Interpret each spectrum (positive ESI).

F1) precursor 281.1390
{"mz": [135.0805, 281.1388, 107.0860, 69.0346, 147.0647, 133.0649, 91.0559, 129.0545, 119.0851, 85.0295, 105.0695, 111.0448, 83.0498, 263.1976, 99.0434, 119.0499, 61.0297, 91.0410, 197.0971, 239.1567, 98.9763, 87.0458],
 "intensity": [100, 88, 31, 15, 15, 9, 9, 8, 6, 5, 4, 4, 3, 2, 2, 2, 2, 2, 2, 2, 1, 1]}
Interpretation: The ion is C15H21O5+. (p = 0.99). Eluted at 0.5 min.
Fragment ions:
- 281.1388 C15H21O5+ precursor
- 147.0647 C6H11O4+ (C9H10O lost)
- 135.0805 C9H11O+ (C6H10O4 lost)
- 133.0649 C9H9O+ (C6H12O4 lost)
- 129.0545 C6H9O3+ (C9H12O2 lost)
- 119.0851 C9H11+ (C6H10O5 lost)
- 107.0860 C8H11+ (C7H10O5 lost)
- 105.0695 C8H9+ (C7H12O5 lost)
- 85.0295 C4H5O2+ (C11H16O3 lost)
- 69.0346 C4H5O+

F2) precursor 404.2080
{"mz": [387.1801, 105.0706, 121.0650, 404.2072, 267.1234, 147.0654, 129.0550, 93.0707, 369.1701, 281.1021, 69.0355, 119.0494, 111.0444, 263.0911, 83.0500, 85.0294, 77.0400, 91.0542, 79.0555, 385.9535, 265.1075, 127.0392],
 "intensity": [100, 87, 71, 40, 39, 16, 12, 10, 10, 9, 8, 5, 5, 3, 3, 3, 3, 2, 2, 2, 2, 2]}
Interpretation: Likely formula C22H26O6 ([M+NH4]+, ion C22H30NO6+). (p = 0.99). Eluted at 0.5 min.
Fragment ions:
- 404.2072 C22H30NO6+ precursor
- 387.1801 C22H27O6+ (NH3 lost)
- 369.1701 C22H25O5+ (H2O + NH3 lost)
- 281.1021 C14H17O6+ (C8H13N lost)
- 267.1234 C14H19O5+ (C8H11NO lost)
- 147.0654 C6H11O4+
- 129.0550 C6H9O3+
- 121.0650 C8H9O+
- 119.0494 C8H7O+
- 111.0444 C6H7O2+
- 105.0706 C8H9+
- 93.0707 C7H9+
Chance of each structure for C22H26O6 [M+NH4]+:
- Cc1ccc(C2OC3COC(c4ccc(C)cc4)OC3C(C(O)CO)O2)cc1, p=47%
- Cc1cccc(C2OC3COC(c4cccc(C)c4)OC3C(C(O)CO)O2)c1, p=6%
- Cc1ccccc1C1OC2COC(c3ccccc3C)OC2C(C(O)CO)O1, p=5%
- Cc1ccc(C2OCC(C3OC(c4ccc(C)cc4)OC3C(O)CO)O2)cc1, p=4%
- other, p=38%

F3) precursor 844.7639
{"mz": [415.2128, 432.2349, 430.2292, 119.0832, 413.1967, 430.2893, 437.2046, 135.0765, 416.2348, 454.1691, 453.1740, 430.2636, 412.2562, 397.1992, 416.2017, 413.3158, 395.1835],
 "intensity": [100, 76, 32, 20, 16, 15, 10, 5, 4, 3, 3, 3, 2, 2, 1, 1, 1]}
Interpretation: No annotation. Eluted at 0.7 min.

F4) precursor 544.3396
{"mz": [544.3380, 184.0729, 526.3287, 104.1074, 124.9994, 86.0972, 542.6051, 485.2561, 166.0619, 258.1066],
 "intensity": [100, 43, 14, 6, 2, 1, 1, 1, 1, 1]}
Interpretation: LPC 20:4, C28H50NO7P, [M+H]+; lysophosphatidylcholine by its class-specific fragments. The chain is known only by its carbons and double bonds. Eluted at 1.2 min.
Fragment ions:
- 544.3380 C28H51NO7P+ precursor
- 526.3287 C28H49NO6P+ (H2O lost)
- 184.0729 C5H15NO4P+
- 124.9994 C2H6O4P+
- 104.1074 C5H14NO+

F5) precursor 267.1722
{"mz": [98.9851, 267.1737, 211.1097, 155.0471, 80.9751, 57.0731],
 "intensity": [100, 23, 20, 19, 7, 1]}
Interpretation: The ion is C12H28O4P+. Possibly formed in the source. (p = 1.00). Eluted at 1.2 min.
Fragment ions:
- 267.1737 C12H28O4P+ precursor
- 211.1097 C8H20O4P+ (C4H8 lost)
- 155.0471 C4H12O4P+ (C8H16 lost)
- 98.9851 H4O4P+ (C12H24 lost)

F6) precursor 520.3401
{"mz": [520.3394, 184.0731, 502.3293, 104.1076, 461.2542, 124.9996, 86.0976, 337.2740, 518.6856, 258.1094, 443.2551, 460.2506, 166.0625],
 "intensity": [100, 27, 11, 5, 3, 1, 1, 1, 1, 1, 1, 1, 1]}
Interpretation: Lipid: LPC 18:2 (C26H50NO7P, [M+H]+). Double-bond position and branching are not determined. Eluted at 1.4 min.
Fragment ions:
- 520.3394 C26H51NO7P+ precursor
- 502.3293 C26H49NO6P+ (H2O lost)
- 184.0731 C5H15NO4P+
- 124.9996 C2H6O4P+
- 104.1076 C5H14NO+

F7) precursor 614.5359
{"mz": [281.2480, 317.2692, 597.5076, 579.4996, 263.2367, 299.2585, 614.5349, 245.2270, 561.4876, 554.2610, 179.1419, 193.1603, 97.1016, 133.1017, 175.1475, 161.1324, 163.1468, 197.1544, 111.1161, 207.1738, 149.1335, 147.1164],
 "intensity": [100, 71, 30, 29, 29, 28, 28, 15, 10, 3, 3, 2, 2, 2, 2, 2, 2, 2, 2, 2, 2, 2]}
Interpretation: Likely formula C36H68O6 ([M+NH4]+, ion C36H72NO6+). (p = 0.91). Eluted at 2.9 min.
Fragment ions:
- 614.5349 C36H72NO6+ precursor
- 597.5076 C36H69O6+ (NH3 lost)
- 579.4996 C36H67O5+ (H2O + NH3 lost)
- 561.4876 C36H65O4+ (2 H2O + NH3 lost)
- 317.2692 C18H37O4+
- 299.2585 C18H35O3+
- 281.2480 C18H33O2+
- 263.2367 C18H31O+
- 245.2270 C18H29+

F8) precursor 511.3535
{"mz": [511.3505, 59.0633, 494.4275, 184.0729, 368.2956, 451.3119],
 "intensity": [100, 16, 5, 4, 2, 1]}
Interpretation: No annotation. Eluted at 3.2 min.

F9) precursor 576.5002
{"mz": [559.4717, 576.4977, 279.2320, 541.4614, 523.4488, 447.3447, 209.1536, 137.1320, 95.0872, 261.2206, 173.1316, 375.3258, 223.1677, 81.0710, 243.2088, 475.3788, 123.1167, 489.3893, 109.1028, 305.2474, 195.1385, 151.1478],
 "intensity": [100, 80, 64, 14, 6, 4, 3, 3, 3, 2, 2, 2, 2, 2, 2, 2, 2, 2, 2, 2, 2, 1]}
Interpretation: Likely formula C36H62O4 ([M+NH4]+, ion C36H66NO4+). (p = 0.98). Eluted at 4.0 min.
Fragment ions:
- 576.4977 C36H66NO4+ precursor
- 559.4717 C36H63O4+ (NH3 lost)
- 541.4614 C36H61O3+ (H2O + NH3 lost)
- 279.2320 C18H31O2+

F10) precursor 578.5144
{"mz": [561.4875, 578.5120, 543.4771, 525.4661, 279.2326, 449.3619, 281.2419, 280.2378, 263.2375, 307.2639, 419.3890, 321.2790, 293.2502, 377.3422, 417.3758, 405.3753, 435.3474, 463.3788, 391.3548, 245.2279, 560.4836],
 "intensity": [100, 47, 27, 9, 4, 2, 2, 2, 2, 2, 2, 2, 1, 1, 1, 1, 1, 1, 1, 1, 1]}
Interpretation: Likely formula C36H64O4 ([M+NH4]+, ion C36H68NO4+). (p = 0.87). Eluted at 4.3 min.
Fragment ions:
- 578.5120 C36H68NO4+ precursor
- 561.4875 C36H65O4+ (NH3 lost)
- 543.4771 C36H63O3+ (H2O + NH3 lost)
- 525.4661 C36H61O2+ (2 H2O + NH3 lost)
Chance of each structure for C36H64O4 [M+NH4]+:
- CCCCCCC1C=CC(CCCCCCCC(=O)O)C(C=CCCCCCCCC(=O)O)C1CCCCCC, p=30%
- CCCCCC=CCC1C(CCCCCC)C=CC(CCCCCCCC(=O)O)C1CCCCCCCC(=O)O, p=13%
- CCCCCC1C=CC(CCCCCCCCC(=O)O)C(C=CCCCCCCCCC(=O)O)C1CCCCC, p=9%
- other, p=48%

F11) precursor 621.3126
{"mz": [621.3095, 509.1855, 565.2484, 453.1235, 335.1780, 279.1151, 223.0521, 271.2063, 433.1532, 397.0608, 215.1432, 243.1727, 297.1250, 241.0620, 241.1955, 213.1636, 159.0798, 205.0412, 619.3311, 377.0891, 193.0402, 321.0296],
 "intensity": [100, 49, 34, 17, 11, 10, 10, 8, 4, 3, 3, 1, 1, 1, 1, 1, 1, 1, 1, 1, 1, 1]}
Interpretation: Likely formula C33H50O7P2 ([M+H]+, ion C33H51O7P2+). (p = 0.95). Eluted at 4.6 min.
Fragment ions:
- 621.3095 C33H51O7P2+ precursor
- 565.2484 C29H43O7P2+ (C4H8 lost)
- 509.1855 C25H35O7P2+ (C8H16 lost)
- 453.1235 C21H27O7P2+ (C12H24 lost)
- 433.1532 C19H31O7P2+ (C14H20 lost)
- 397.0608 C17H19O7P2+
- 335.1780 C19H28O3P+
- 279.1151 C15H20O3P+
- 271.2063 C19H27O+
- 223.0521 C11H12O3P+
- 215.1432 C15H19O+
Chance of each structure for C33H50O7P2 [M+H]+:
- CC(C)(C)c1ccc(OP2OCC3(CO2)COP(=O)(Oc2ccc(C(C)(C)C)cc2C(C)(C)C)OC3)c(C(C)(C)C)c1, p=30%
- CC(C)(C)c1ccc(OP2(=O)OCC3(CO2)COP(=O)(c2ccc(C(C)(C)C)cc2C(C)(C)C)OC3)c(C(C)(C)C)c1 (in silico), p=4%
- other, p=66%

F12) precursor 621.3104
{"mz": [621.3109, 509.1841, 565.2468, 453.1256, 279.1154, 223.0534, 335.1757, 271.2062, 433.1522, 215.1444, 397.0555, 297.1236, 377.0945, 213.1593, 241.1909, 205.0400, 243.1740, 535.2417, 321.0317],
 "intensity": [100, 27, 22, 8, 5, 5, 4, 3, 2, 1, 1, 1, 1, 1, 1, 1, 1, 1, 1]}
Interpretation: Likely formula C33H50O7P2 ([M+H]+, ion C33H51O7P2+). (p = 0.93). Eluted at 4.9 min.
Fragment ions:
- 621.3109 C33H51O7P2+ precursor
- 565.2468 C29H43O7P2+ (C4H8 lost)
- 509.1841 C25H35O7P2+ (C8H16 lost)
- 453.1256 C21H27O7P2+ (C12H24 lost)
- 335.1757 C12H33O6P2+
- 279.1154 C15H20O3P+
- 271.2062 C19H27O+
- 223.0534 C11H12O3P+
- 215.1444 C15H19O+
Chance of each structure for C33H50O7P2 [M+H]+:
- CC(C)(C)c1ccc(OP2OCC3(CO2)COP(=O)(Oc2ccc(C(C)(C)C)cc2C(C)(C)C)OC3)c(C(C)(C)C)c1, p=30%
- CC(C)(C)c1ccc(OP2(=O)OCC3(CO2)COP(=O)(c2ccc(C(C)(C)C)cc2C(C)(C)C)OC3)c(C(C)(C)C)c1 (in silico), p=4%
- other, p=66%

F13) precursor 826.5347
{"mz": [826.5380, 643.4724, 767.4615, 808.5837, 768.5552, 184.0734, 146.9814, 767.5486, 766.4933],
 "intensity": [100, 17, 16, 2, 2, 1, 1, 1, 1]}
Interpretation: Likely formula C46H78NO8P ([M+Na]+, ion C46H78NNaO8P+). Class: Glycerophospholipids. (p = 0.99). Eluted at 5.4 min.
Fragment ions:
- 826.5380 C46H78NNaO8P+ precursor
- 767.4615 C43H69NaO8P+ (C3H9N lost)

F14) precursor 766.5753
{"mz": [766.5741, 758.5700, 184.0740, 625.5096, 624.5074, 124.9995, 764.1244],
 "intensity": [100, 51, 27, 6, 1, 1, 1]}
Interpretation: Lipid: PC O-36:5 (C44H80NO7P, [M+H]+). Sum composition; the individual chains are not resolved. Eluted at 6.2 min.
Fragment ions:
- 766.5741 C44H81NO7P+ precursor
- 184.0740 C5H15NO4P+

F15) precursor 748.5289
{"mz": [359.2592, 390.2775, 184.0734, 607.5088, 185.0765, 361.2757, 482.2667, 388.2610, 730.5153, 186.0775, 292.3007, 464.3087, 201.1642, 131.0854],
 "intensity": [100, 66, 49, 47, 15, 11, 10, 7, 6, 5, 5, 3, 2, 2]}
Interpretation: The ion is C43H75NO7P+. (p = 1.00). Eluted at 6.3 min.
Fragment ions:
- 730.5153 C43H73NO6P+ (H2O lost)
- 607.5088 C41H67O3+ (C2H8NO4P lost)
- 482.2667 C25H41NO6P+
- 390.2775 C20H41NO4P+
- 388.2610 C20H39NO4P+
- 361.2757 C23H37O3+
- 359.2592 C23H35O3+
- 292.3007 C20H38N+
- 184.0734 C5H15NO4P+

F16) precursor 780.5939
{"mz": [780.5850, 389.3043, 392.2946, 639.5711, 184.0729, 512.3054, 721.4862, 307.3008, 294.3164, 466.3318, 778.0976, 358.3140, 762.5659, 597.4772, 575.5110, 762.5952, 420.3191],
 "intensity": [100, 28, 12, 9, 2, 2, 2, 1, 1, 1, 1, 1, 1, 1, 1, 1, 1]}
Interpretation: Precursor ion composition C45H83NO7P+; no structure assigned. Eluted at 7.6 min.
Fragment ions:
- 780.5850 C45H83NO7P+ precursor
- 639.5711 C43H75O3+ (C2H8NO4P lost)
- 389.3043 C25H41O3+
- 307.3008 C21H39O+
- 294.3164 C20H40N+
- 184.0729 C5H15NO4P+

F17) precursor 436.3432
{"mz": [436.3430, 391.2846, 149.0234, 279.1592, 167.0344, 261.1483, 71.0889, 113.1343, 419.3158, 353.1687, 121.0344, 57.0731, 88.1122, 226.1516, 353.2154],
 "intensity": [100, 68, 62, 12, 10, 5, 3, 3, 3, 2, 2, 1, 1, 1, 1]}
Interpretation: Likely formula C26H42O4 ([M+NH4]+, ion C26H46NO4+). Class: Benzene and substituted derivatives. (p = 0.94). Eluted at 8.1 min.
Fragment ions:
- 436.3430 C26H46NO4+ precursor
- 391.2846 C24H39O4+ (C2H7N lost)
- 279.1592 C16H23O4+ (C10H23N lost)
- 167.0344 C8H7O4+
- 149.0234 C8H5O3+

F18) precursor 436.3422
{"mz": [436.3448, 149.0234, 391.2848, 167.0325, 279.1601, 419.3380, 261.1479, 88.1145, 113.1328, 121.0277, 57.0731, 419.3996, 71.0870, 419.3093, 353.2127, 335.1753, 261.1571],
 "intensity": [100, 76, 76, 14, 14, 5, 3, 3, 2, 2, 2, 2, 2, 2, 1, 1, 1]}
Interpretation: Likely formula C26H42O4 ([M+NH4]+, ion C26H46NO4+). Class: Benzene and substituted derivatives. (p = 0.94). Eluted at 8.5 min.
Fragment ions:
- 436.3448 C26H46NO4+ precursor
- 391.2848 C24H39O4+ (C2H7N lost)
- 279.1601 C16H23O4+ (C10H23N lost)
- 149.0234 C8H5O3+

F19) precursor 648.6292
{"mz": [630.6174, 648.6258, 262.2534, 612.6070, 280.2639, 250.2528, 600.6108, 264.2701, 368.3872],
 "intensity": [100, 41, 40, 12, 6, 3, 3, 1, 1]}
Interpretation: The ion is C42H82NO3+. (p = 1.00). Eluted at 8.6 min.
Fragment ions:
- 648.6258 C42H82NO3+ precursor
- 630.6174 C42H80NO2+ (H2O lost)
- 612.6070 C42H78NO+ (2 H2O lost)
- 280.2639 C18H34NO+
- 262.2534 C18H32N+

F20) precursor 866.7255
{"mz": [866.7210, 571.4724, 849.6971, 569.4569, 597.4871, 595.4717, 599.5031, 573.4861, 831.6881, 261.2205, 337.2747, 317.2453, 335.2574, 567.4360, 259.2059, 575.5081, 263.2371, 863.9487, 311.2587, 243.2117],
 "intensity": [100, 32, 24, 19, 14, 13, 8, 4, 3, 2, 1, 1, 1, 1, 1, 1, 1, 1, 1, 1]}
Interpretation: [M+NH4]+ of TG 52:7, C55H92O6 (rule-based lipid annotation). Eluted at 9.6 min.
Fragment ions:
- 866.7210 C55H96NO6+ precursor
- 849.6971 C55H93O6+ (NH3 lost)
- 831.6881 C55H91O5+ (H2O + NH3 lost)
- 599.5031 C39H67O4+
- 597.4871 C39H65O4+
- 595.4717 C39H63O4+
- 573.4861 C37H65O4+
- 571.4724 C37H63O4+
- 569.4569 C37H61O4+
- 337.2747 C21H37O3+
- 261.2205 C18H29O+

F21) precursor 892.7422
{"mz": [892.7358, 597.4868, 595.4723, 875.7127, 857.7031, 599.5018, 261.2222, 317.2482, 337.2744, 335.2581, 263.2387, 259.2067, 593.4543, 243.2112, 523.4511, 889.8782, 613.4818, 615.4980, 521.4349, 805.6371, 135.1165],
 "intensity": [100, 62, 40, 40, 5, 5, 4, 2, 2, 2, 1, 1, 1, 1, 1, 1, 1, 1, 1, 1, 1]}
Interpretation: [M+NH4]+ of TG 54:8, C57H94O6 (rule-based lipid annotation). Eluted at 9.6 min.
Fragment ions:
- 892.7358 C57H98NO6+ precursor
- 875.7127 C57H95O6+ (NH3 lost)
- 857.7031 C57H93O5+ (H2O + NH3 lost)
- 599.5018 C39H67O4+
- 597.4868 C39H65O4+
- 595.4723 C39H63O4+
- 261.2222 C18H29O+

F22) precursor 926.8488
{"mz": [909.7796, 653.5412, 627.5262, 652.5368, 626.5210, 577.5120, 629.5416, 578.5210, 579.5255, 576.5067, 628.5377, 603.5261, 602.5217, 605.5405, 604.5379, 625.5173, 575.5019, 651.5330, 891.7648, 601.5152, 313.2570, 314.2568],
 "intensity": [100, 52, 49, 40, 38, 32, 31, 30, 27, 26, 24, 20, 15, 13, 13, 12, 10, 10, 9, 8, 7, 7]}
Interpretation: Not annotated. Eluted at 10.3 min.

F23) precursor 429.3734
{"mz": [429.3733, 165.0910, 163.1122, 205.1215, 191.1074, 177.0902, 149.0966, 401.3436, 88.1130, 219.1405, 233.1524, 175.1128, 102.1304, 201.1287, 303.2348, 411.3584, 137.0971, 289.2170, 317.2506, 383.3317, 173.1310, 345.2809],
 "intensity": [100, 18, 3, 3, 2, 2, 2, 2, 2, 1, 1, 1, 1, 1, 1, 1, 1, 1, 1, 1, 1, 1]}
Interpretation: The ion is C29H49O2+. (p = 0.99). Eluted at 11.6 min.
Fragment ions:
- 429.3733 C29H49O2+ precursor
- 401.3436 C27H45O2+ (C2H4 lost)
- 289.2170 C19H29O2+ (C10H20 lost)
- 201.1287 C14H17O+
- 191.1074 C12H15O2+
- 175.1128 C12H15O+
- 165.0910 C10H13O2+
- 163.1122 C11H15O+
- 149.0966 C10H13O+
- 137.0971 C9H13O+
Chance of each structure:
- Cc1c(C)c2c(c(C)c1O)C=CC(C)(CCCC(C)CCCC(C)CCCC(C)C)O2 as [M+H]+, p=12%
- Tocopherylquinone, CC1=C(C)C(=O)C(CCC(C)(O)CCCC(C)CCCC(C)CCCC(C)C)=C(C)C1=O as [M+H-H2O]+, p=9%
- Cc1c(C)c2c(c(C)c1O)CCC(C)(CCCC(C)CCCC(C)CCCC(C)(C)O)O2 as [M+H-H2O]+, p=4%
- 13-hydroxy-alpha-tocopherol, Cc1c(C)c2c(c(C)c1O)CCC(C)(CCCC(C)CCCC(C)CCCC(C)CO)O2 as [M+H-H2O]+, p=3%
- other, p=72%

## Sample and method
Species: Homo sapiens
Sample metadata: clinical group: healthy control; material: plasma; method: reversed-phase LC-MS, positive mode, QTOF; treatment: rest
Data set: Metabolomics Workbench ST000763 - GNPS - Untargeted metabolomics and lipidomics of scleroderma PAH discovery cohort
